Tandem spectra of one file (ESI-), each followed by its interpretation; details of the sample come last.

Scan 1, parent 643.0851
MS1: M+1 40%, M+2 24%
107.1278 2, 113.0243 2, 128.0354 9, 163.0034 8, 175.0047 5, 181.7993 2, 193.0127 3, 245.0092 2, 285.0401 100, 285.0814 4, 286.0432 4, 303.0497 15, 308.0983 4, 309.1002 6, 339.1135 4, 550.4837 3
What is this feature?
Ion formula C30H24ClO14-; adduct and structure open. Another ion of the same compound would help confirm this. Estimated probability 0.97. It comes off at 3.4 min. CE 30.
Peak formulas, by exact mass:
  303.0497 = C15H11O7-
  285.0401 = C15H9O6-

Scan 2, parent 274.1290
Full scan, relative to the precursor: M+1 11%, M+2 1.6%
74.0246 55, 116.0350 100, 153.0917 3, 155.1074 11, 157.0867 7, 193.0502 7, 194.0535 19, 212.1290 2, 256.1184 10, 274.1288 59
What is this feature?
Ion C12H20NO6-, likely [M-H]- of C12H21NO6; structure open. Likely class: Carboxylic acids and derivatives. Estimated probability 1.00. It comes off at 3.5 min. CE 30.
Peak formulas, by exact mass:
  274.1288 = C12H20NO6- (precursor)
  256.1184 = C12H18NO5-
  193.0502 = C10H9O4-
  157.0867 = C8H13O3-
  155.1074 = C9H15O2-
  116.0350 = C4H6NO3-
  74.0246 = C2H4NO2-
Possible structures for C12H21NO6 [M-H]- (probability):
  O=C(O)CCCCCCC(O)CC(=O)NCC(=O)O (in silico), p=18%
  something else, p=82%

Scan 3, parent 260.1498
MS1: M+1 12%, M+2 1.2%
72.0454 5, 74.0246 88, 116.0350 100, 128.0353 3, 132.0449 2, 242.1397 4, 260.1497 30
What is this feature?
Ion C12H22NO5-, likely [M-H]- of C12H23NO5; structure open. Estimated probability 0.99. It comes off at 3.5 min. CE 30.
Peak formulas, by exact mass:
  260.1497 = C12H22NO5- (precursor)
  116.0350 = C4H6NO3-
  74.0246 = C2H4NO2-
  72.0454 = C3H6NO-

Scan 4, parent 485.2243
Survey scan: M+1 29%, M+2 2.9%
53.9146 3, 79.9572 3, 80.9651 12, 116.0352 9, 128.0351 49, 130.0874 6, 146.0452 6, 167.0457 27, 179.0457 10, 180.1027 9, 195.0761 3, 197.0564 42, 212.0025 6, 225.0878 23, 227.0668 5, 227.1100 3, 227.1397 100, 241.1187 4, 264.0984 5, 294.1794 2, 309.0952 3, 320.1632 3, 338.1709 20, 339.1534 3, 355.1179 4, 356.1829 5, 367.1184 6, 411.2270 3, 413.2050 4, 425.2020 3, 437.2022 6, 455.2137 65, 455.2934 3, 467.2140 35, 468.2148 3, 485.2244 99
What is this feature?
Ion C21H33N4O9-, likely [M-H]- of C21H34N4O9; structure open. Estimated probability 0.99. It comes off at 3.5 min. CE 30.
Peak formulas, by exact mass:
  485.2244 = C21H33N4O9- (precursor)
  467.2140 = C21H31N4O8-
  455.2137 = C20H31N4O8-
  437.2022 = C20H29N4O7-
  356.1829 = C16H26N3O6-
  338.1709 = C16H24N3O5-
  264.0984 = C12H14N3O4-
  227.1397 = C11H19N2O3-
  227.0668 = C9H11N2O5-
  225.0878 = C10H13N2O4-
  197.0564 = C8H9N2O4-
  180.1027 = C10H14NO2-
  179.0457 = C8H7N2O3-
  167.0457 = C7H7N2O3-
  146.0452 = C5H8NO4-
  130.0874 = C6H12NO2-
  128.0351 = C5H6NO3-
  116.0352 = C4H6NO3-

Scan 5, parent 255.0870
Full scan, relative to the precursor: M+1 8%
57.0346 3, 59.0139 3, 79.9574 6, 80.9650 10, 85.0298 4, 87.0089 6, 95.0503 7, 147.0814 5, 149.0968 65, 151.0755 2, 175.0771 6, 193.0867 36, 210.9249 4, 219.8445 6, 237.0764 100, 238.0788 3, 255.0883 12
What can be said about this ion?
Ion formula C12H15O6-; adduct and structure open. Estimated probability 1.00. It comes off at 3.5 min. CE 30.
Peak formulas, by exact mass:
  255.0883 = C12H15O6- (precursor)
  237.0764 = C12H13O5-
  193.0867 = C11H13O3-
  175.0771 = C11H11O2-
  149.0968 = C10H13O-
  147.0814 = C10H11O-
  95.0503 = C6H7O-
  87.0089 = C3H3O3-

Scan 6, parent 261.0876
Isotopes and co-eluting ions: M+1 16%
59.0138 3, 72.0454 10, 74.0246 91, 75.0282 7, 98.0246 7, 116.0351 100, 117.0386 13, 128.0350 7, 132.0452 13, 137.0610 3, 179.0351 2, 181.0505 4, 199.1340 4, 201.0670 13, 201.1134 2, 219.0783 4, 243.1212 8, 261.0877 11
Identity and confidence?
Ion formula C13H13N2O4-; adduct and structure open. Estimated probability 1.00. It comes off at 3.5 min. CE 30.
Peak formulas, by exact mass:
  261.0877 = C13H13N2O4- (precursor)
  201.0670 = C11H9N2O2-
  181.0505 = C9H9O4-
  132.0452 = C8H6NO-
  128.0350 = C5H6NO3-
  116.0351 = C4H6NO3-
  98.0246 = C4H4NO2-
  74.0246 = C2H4NO2-
  72.0454 = C3H6NO-

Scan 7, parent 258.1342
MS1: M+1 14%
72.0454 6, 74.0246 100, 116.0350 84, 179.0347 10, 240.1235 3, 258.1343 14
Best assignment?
Ion C12H20NO5-, likely [M-H]- of C12H21NO5; structure open. Estimated probability 0.99. It comes off at 3.5 min. CE 30.
Peak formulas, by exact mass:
  258.1343 = C12H20NO5- (precursor)
  116.0350 = C4H6NO3-
  74.0246 = C2H4NO2-
  72.0454 = C3H6NO-

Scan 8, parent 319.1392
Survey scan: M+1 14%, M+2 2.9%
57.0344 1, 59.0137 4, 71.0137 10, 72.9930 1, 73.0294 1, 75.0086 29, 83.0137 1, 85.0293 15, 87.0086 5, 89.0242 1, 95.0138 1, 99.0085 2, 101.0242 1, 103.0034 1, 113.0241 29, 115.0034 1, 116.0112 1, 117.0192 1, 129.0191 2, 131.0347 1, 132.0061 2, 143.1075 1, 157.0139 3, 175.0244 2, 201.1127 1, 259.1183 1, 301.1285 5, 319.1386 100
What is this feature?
Ion formula C14H23O8-; adduct and structure open. Estimated probability 1.00. It comes off at 3.5 min. CE 30.
Peak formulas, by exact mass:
  319.1386 = C14H23O8- (precursor)
  301.1285 = C14H21O7-
  175.0244 = C6H7O6-
  157.0139 = C6H5O5-
  143.1075 = C8H15O2-
  131.0347 = C5H7O4-
  129.0191 = C5H5O4-
  117.0192 = C4H5O4-
  113.0241 = C5H5O3-
  99.0085 = C4H3O3-
  95.0138 = C5H3O2-
  89.0242 = C3H5O3-
  87.0086 = C3H3O3-
  85.0293 = C4H5O2-
  75.0086 = C2H3O3-
  71.0137 = C3H3O2-
  59.0137 = C2H3O2-
  57.0344 = C3H5O-

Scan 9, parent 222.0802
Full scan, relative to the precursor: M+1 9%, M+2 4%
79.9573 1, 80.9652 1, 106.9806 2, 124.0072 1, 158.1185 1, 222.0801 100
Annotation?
Ion C8H16NO4S-, likely [M-H]- of C8H17NO4S; structure open. Likely class: Fatty Acyls. Estimated probability 1.00. It comes off at 3.5 min. CE 30.
Peak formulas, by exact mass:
  222.0801 = C8H16NO4S- (precursor)
  158.1185 = C8H16NO2-
  124.0072 = C2H6NO3S-
  106.9806 = C2H3O3S-
  80.9652 = HO3S-
Possible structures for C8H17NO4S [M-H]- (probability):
  hexanoyltaurine, CCCCCC(=O)NCCS(=O)(=O)O, p=13%
  something else, p=87%

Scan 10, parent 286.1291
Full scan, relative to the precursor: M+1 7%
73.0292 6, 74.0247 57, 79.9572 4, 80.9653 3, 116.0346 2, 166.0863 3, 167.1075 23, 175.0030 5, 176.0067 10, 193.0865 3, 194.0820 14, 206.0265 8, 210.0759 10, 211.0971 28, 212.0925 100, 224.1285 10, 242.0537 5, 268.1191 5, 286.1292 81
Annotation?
Ion formula C13H20NO6-; adduct and structure open. Estimated probability 1.00. It comes off at 3.5 min. CE 30.
Peak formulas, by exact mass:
  286.1292 = C13H20NO6- (precursor)
  268.1191 = C13H18NO5-
  224.1285 = C12H18NO3-
  212.0925 = C10H14NO4-
  211.0971 = C11H15O4-
  210.0759 = C10H12NO4-
  194.0820 = C10H12NO3-
  167.1075 = C10H15O2-
  74.0247 = C2H4NO2-
  73.0292 = C3H5O2-

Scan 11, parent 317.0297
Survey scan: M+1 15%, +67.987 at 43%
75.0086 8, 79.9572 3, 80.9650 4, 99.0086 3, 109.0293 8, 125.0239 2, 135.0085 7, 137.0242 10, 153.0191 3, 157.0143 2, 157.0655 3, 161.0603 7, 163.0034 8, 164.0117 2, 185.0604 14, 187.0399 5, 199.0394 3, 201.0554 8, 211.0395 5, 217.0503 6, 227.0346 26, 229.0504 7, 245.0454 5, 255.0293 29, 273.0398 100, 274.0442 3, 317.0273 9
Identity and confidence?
Ion C15H9O8-, likely [M-H]- of C15H10O8; structure open. Estimated probability 0.99. It comes off at 3.5 min. CE 30.
Peak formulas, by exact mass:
  317.0273 = C15H9O8- (precursor)
  273.0398 = C14H9O6-
  245.0454 = C13H9O5-
  229.0504 = C13H9O4-
  227.0346 = C13H7O4-
  217.0503 = C12H9O4-
  211.0395 = C13H7O3-
  201.0554 = C12H9O3-
  187.0399 = C11H7O3-
  185.0604 = C12H9O2-
  137.0242 = C7H5O3-

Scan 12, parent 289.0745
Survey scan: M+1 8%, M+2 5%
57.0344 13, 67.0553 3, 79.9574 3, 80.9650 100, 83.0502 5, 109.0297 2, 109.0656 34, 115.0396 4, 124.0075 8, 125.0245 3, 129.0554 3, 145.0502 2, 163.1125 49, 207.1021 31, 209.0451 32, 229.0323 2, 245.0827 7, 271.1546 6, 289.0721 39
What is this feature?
Ion formula probably C12H17O6S-. Estimated probability 0.51. It comes off at 3.5 min. CE 30.
Peak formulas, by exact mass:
  289.0721 = C12H17O6S- (precursor)
  209.0451 = C10H9O5-
  207.1021 = C12H15O3-
  163.1125 = C11H15O-
  115.0396 = C5H7O3-
  109.0656 = C7H9O-
  83.0502 = C5H7O-
  80.9650 = HO3S-
  57.0344 = C3H5O-

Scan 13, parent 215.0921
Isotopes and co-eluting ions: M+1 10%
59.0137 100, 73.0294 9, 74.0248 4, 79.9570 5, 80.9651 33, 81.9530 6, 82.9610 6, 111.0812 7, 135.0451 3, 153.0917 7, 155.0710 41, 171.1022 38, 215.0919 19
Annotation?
Ion formula C10H15O5-; adduct and structure open. Estimated probability 1.00. It comes off at 3.5 min. CE 30.
Peak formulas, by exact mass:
  215.0919 = C10H15O5- (precursor)
  171.1022 = C9H15O3-
  155.0710 = C8H11O3-
  153.0917 = C9H13O2-
  111.0812 = C7H11O-
  73.0294 = C3H5O2-
  59.0137 = C2H3O2-

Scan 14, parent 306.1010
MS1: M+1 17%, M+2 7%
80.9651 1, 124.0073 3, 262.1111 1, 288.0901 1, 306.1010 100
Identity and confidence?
Ion C12H20NO6S-, likely [M-H]- of C12H21NO6S; structure open. Likely class: Fatty Acyls. Estimated probability 0.90. It comes off at 3.5 min. CE 30.
Peak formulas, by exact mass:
  306.1010 = C12H20NO6S- (precursor)
  288.0901 = C12H18NO5S-
  262.1111 = C11H20NO4S-
  124.0073 = C2H6NO3S-
  80.9651 = HO3S-

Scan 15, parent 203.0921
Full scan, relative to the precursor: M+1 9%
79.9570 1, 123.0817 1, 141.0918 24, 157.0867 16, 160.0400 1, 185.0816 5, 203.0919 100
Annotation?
Ion formula C9H15O5-; adduct and structure open. Estimated probability 1.00. It comes off at 3.5 min. CE 30.
Peak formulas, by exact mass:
  203.0919 = C9H15O5- (precursor)
  185.0816 = C9H13O4-
  157.0867 = C8H13O3-
  141.0918 = C8H13O2-
  123.0817 = C8H11O-

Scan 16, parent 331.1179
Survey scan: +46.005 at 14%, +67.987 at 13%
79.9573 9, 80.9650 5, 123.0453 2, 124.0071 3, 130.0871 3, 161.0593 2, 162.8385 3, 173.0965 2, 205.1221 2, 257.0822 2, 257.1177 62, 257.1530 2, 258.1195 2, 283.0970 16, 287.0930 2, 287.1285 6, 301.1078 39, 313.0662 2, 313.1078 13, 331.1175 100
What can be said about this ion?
Ion C18H19O6-, likely [M-H]- of C18H20O6; structure open. Estimated probability 0.99. It comes off at 3.6 min. CE 30.
Peak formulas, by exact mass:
  331.1175 = C18H19O6- (precursor)
  313.1078 = C18H17O5-
  301.1078 = C17H17O5-
  287.1285 = C17H19O4-
  283.0970 = C17H15O4-
  257.1177 = C16H17O3-

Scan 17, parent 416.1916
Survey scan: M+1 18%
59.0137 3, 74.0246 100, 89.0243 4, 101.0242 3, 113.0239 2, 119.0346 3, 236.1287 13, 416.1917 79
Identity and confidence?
C19H30NO9- fits the precursor and fragments; [M-H]- of C19H31NO9. Structure not assigned. It comes off at 3.6 min. CE 30.
Peak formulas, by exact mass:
  416.1917 = C19H30NO9- (precursor)
  236.1287 = C13H18NO3-
  74.0246 = C2H4NO2-

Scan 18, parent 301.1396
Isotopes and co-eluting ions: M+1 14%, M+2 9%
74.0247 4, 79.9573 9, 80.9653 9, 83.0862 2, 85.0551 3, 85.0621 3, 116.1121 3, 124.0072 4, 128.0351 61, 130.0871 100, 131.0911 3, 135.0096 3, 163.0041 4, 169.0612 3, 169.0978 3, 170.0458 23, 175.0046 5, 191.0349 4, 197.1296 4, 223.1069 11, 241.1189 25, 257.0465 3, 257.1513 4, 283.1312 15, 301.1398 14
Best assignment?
Ion formula C13H21N2O6-; adduct and structure open. Estimated probability 1.00. It comes off at 3.6 min. CE 30.
Peak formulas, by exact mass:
  301.1398 = C13H21N2O6- (precursor)
  241.1189 = C11H17N2O4-
  197.1296 = C10H17N2O2-
  170.0458 = C7H8NO4-
  130.0871 = C6H12NO2-
  128.0351 = C5H6NO3-
  74.0247 = C2H4NO2-

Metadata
Source: Mus musculus
Mass spectrometer: Thermo Orbitrap Exploris 120
Strain: C57BL/6J
Extract: 80% methanol-water
Time: 8 weeks
Treatment: saline control (gavage)
Dose: 0 mg/kg
Material: ileal contents
Project: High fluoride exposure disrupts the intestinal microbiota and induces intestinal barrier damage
